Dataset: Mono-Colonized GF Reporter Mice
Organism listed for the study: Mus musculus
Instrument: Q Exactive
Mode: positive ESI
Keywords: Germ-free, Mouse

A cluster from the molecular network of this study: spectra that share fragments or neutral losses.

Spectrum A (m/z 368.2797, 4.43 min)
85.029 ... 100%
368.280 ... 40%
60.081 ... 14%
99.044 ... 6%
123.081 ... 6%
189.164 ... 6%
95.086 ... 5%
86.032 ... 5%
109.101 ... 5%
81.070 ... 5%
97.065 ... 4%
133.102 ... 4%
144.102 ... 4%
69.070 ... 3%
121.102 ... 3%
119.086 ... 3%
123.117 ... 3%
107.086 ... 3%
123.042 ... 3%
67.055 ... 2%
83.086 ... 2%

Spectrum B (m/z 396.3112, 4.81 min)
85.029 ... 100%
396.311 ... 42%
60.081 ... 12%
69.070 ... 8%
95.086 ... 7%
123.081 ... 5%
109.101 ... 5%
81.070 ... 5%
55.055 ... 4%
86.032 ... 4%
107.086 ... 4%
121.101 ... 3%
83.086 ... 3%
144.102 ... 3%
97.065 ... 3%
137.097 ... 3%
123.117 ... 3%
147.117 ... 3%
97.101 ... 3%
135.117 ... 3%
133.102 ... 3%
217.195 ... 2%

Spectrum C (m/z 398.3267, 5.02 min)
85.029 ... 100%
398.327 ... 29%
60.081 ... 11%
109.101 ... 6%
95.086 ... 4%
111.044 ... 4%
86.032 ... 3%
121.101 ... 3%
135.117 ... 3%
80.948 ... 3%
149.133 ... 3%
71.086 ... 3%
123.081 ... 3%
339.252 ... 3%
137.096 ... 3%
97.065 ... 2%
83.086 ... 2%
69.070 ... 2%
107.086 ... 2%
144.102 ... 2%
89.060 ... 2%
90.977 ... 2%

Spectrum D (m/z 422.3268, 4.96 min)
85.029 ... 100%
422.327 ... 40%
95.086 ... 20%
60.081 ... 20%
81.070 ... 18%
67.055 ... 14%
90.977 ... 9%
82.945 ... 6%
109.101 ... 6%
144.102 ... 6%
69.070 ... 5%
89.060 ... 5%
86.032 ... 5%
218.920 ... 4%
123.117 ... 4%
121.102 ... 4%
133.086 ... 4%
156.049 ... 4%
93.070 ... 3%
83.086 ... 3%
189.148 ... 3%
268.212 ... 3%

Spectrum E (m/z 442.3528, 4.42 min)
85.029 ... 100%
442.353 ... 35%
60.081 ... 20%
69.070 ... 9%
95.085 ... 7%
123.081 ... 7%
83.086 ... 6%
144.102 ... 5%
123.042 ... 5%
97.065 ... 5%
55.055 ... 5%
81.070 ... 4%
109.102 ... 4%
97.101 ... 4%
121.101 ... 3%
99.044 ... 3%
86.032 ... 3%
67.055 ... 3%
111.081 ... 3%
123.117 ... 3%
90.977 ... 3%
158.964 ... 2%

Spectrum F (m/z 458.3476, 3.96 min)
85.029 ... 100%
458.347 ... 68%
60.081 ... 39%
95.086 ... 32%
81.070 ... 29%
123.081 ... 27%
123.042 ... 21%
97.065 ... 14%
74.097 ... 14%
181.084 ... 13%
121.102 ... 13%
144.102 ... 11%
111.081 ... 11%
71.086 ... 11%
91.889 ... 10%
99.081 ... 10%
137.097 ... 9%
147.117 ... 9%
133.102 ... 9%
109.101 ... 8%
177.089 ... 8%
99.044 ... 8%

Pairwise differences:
B to E: +46.042, +C2H6O
C to E: +44.026, +C2H4O
E to F: +15.995, +O
D to E: +20.026, +H4O
A to B: +28.031, +C2H4

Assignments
E: Lipid: CAR 18:1;O (C25H47NO5, [M+H]+). Only the carbons, unsaturation and extra oxygens of the chain are known.
B: The ion is C23H42NO4+. Class: Fatty Acyls.
C: [M+H]+ of CAR 16:1, C23H43NO4 (rule-based lipid annotation).
F: CAR 18:1;O2, C25H47NO6, [M+H]+; acylcarnitine by its class-specific fragments. The places of the oxygens and of any double bond are not determined.
D: Fragment formulas: 95.086 C7H11+, 85.029 C4H5O2+. The ion is C25H44NO4+. Class: Fatty Acyls. Estimated probability 1.00.
A: Fragment formulas: 189.164 C14H21+, 109.101 C8H13+, 99.044 C5H7O2+, 95.086 C7H11+, 85.029 C4H5O2+, 60.081 C3H10N+. Fragments are those of a acylcarnitine. Mass fits CAR 14:2, C21H37NO4, as [M+H]+.
